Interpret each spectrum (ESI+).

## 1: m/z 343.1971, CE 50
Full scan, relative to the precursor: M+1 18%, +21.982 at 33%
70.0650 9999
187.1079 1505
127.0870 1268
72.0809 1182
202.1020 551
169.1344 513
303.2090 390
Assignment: Main product ions: 187.1079 C8H15N2O3+, 127.0870 C6H11N2O+, 72.0809 C4H10N+, 70.0650 C4H8N+. Likely formula C15H26N4O5 ([M+H]+, ion C15H27N4O5+). (p = 0.98). RT 433 s.
Ranked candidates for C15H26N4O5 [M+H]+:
CC(NC(=O)C1CCCN1C(=O)CNC(=O)C(N)C(C)C)C(=O)O (in silico) (0.23)
none of these (0.77)

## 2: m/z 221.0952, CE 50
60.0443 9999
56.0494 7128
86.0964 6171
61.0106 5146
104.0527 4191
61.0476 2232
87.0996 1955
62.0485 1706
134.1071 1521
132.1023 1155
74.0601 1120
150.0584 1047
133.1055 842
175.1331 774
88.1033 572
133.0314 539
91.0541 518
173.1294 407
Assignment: Main product ions: 60.0443 C2H6NO+, 56.0494 C3H6N+. Likely formula C8H16N2O3S ([M+H]+, ion C8H17N2O3S+). Likely class: Carboxylic acids and derivatives. (p = 1.00). RT 433 s.
Ranked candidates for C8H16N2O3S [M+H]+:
Alanyl-methionine, CSCCC(NC(=O)C(C)N)C(=O)O (0.45)
none of these (0.55)

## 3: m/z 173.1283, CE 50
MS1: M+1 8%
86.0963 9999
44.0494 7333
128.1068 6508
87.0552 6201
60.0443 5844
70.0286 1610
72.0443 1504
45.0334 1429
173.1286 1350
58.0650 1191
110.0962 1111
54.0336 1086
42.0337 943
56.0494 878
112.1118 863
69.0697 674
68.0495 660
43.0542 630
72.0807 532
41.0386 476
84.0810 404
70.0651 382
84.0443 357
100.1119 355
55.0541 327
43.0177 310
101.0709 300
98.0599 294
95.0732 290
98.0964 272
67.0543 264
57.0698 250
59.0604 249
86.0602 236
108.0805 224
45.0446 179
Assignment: Ion formula C8H17N2O2+; adduct and structure open. (p = 0.95). RT 433 s.

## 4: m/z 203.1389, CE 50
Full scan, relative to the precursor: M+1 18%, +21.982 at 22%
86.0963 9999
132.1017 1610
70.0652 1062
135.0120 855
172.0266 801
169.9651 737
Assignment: Main product ions: 132.1017 C6H14NO2+, 86.0963 C5H12N+, 70.0652 C4H8N+. Ion formula C9H19N2O3+; adduct and structure open. (p = 1.00). RT 433 s.
Ranked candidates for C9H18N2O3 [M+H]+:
Ala-Ile, CCC(C)C(NC(=O)C(C)N)C(=O)O (0.12)
Ala-Leu, CC(C)CC(NC(=O)C(C)N)C(=O)O (0.06)
none of these (0.82)

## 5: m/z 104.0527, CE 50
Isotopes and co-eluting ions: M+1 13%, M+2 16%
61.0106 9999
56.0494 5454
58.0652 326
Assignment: Fragments: 61.0106 C2H5S+, 56.0494 C3H6N+. Ion formula C4H10NS+; adduct and structure open. May be an in-source fragment. (p = 1.00). RT 434 s.

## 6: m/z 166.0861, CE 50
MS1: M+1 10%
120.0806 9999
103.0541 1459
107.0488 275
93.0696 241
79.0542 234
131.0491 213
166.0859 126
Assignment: The precursor loses CH2O2 (formic acid (or H2O + CO)) to 120.0806. Characteristic ions: 120.0806 phenylalanine immonium. Level 2: Phenylalanine | C9H11NO2 | [M+H]+ | c1ccccc1CC(N)C(=O)O. RT 434 s.

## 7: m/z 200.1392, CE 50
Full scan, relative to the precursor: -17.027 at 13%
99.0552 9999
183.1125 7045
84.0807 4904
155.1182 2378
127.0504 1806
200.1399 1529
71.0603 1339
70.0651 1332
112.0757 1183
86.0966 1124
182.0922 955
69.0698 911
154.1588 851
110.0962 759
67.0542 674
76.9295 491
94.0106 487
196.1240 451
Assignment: Ion formula C9H18N3O2+; adduct and structure open. Likely class: Carboxylic acids and derivatives. (p = 0.99). RT 434 s.
Ranked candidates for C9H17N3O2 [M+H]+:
3-(4-aminobutyl)-6-methylpiperazine-2,5-dione, CC1NC(=O)C(CCCCN)NC1=O (0.27)
none of these (0.73)

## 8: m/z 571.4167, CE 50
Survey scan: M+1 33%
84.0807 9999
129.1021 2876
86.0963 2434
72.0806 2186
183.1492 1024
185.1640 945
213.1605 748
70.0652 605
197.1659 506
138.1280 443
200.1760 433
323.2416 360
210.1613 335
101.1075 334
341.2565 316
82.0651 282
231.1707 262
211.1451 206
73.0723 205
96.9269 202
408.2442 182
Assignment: Likely formula C28H54N6O6 ([M+H]+, ion C28H55N6O6+). (p = 0.99). RT 434 s.

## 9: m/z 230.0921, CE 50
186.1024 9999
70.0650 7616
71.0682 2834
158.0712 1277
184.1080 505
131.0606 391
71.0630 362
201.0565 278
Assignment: Tentative composition C12H12N3O2+. (p = 0.55). RT 434 s.

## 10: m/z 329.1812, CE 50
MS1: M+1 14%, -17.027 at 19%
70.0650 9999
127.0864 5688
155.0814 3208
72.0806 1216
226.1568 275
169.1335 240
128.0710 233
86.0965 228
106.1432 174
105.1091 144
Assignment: Peaks explained: 127.0864 C6H11N2O+, 70.0650 C4H8N+. Likely formula C14H24N4O5 ([M+H]+, ion C14H25N4O5+). Likely class: Polypeptides. (p = 0.98). RT 434 s.
Ranked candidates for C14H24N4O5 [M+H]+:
CC(C)C(NC(=O)C1CCCN1C(=O)CN)C(=O)NCC(=O)O (in silico) (0.20)
none of these (0.80)

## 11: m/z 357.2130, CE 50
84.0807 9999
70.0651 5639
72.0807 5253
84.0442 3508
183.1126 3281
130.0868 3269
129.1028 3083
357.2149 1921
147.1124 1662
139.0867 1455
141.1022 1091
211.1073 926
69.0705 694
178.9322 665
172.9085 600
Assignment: Main product ions: 84.0807 C5H10N+, 84.0442 C4H6NO+, 72.0807 C4H10N+, 70.0651 C4H8N+. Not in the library, but it fragments like PyroGlu-Pro-Lys (NCCCCC(NC(=O)C1CCCN1C(=O)C1CCC(=O)N1)C(=O)O) offset by +2.0157 = +H2. Likely C16H28N4O5, observed as [M+H]+. Suggests two more hydrogens (a reduced form). Treat the relationship as a lead only. RT 434 s.

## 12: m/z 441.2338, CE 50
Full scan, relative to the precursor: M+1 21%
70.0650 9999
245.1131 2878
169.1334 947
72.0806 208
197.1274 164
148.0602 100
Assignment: Fragment formulas: 245.1131 C10H17N2O5+, 169.1334 C9H17N2O+, 70.0650 C4H8N+. Likely formula C20H32N4O7 ([M+H]+, ion C20H33N4O7+). Likely class: Polypeptides. (p = 1.00). RT 435 s.
Ranked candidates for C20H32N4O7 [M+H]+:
CC(C)C(NC(=O)C1CCCN1)C(=O)N1CCCC1C(=O)NC(CCC(=O)O)C(=O)O (in silico) (0.16)
CC(C)C(N)C(=O)N1CCCC1C(=O)N1CCCC1C(=O)NC(CCC(=O)O)C(=O)O (in silico) (0.03)
none of these (0.81)

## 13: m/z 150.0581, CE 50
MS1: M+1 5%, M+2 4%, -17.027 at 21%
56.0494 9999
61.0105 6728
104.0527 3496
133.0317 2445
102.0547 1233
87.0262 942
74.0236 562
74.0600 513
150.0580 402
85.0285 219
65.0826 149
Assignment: Neutral losses: H3N (ammonia) to 133.0317, CH2O2 (formic acid (or H2O + CO)) to 104.0527, CH4S (methanethiol) to 102.0547. C5H11NO2S, seen as [M+H]+. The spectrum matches Methionine, CSCCC(N)C(=O)O (MSI level 2). RT 435 s.

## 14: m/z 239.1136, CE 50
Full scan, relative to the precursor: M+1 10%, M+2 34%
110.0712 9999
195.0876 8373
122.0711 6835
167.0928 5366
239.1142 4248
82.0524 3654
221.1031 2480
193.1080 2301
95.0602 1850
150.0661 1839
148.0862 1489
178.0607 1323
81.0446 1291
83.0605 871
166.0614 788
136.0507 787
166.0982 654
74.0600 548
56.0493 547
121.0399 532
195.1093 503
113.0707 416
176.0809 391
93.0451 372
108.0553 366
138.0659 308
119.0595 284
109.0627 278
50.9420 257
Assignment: Likely formula C10H14N4O3 ([M+H]+, ion C10H15N4O3+). Likely class: Carboxylic acids and derivatives. (p = 0.86). RT 435 s.
Ranked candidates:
CC(O)C1NC(=O)C(Cc2cnc[nH]2)NC1=O as [M+H]+ (in silico) (0.13)
Thr-His, CC(O)C(N)C(=O)NC(Cc1cnc[nH]1)C(=O)O as [M+H-H2O]+ (0.10)
none of these (0.77)

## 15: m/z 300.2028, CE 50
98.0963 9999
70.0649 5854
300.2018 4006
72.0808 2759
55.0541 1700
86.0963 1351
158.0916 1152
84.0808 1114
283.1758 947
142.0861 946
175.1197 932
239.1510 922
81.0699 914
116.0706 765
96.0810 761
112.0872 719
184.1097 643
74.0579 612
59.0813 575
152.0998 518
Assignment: Likely formula C13H25N5O3 ([M+H]+, ion C13H26N5O3+). Likely class: Carboxylic acids and derivatives. (p = 0.84). RT 435 s.

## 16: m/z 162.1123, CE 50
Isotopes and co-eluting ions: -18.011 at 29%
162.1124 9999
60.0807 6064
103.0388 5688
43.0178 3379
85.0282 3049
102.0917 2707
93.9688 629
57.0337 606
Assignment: Peaks explained: 103.0388 C4H7O3+, 85.0282 C4H5O2+, 60.0807 C3H10N+, 43.0178 C2H3O+. Ion formula C7H16NO3+; adduct and structure open. Likely class: Organonitrogen compounds. (p = 1.00). RT 435 s.

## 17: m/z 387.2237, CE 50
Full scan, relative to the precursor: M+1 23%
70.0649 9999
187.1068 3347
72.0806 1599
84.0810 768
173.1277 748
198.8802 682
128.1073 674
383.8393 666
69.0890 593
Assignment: Fragments: 187.1068 C8H15N2O3+, 72.0806 C4H10N+, 70.0649 C4H8N+. Likely formula C17H30N4O6 ([M+H]+, ion C17H31N4O6+). (p = 0.98). RT 435 s.
Ranked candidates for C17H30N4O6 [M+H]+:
CC(NC(=O)C1CCCN1C(=O)C(NC(=O)C(N)C(C)O)C(C)C)C(=O)O (in silico) (0.18)
CC(C)C(NC(=O)C(N)C(C)O)C(=O)N1CCCC1C(=O)N(C)CC(=O)O (0.06)
none of these (0.76)

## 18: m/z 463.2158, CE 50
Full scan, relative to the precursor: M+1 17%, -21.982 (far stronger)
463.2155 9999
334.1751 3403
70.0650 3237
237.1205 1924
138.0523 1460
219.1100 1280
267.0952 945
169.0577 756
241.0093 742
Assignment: Likely formula C20H32N4O7 ([M+Na]+, ion C20H32N4NaO7+). Likely class: Polypeptides. (p = 0.98). RT 435 s.
Ranked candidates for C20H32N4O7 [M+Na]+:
CC(C)C(NC(=O)C1CCCN1)C(=O)N1CCCC1C(=O)NC(CCC(=O)O)C(=O)O (in silico) (0.05)
CC(C)C(N)C(=O)N1CCCC1C(=O)N1CCCC1C(=O)NC(CCC(=O)O)C(=O)O (in silico) (0.04)
CC(C)C(NC(=O)C1CCCN1C(=O)C(N)CCC(=O)O)C(=O)N1CCCC1C(=O)O (in silico) (0.03)
none of these (0.88)

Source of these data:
Instrument: Thermo Orbitrap Exploris 240
Run type: pooled QC
Run details: material: Bacterial cells
Project: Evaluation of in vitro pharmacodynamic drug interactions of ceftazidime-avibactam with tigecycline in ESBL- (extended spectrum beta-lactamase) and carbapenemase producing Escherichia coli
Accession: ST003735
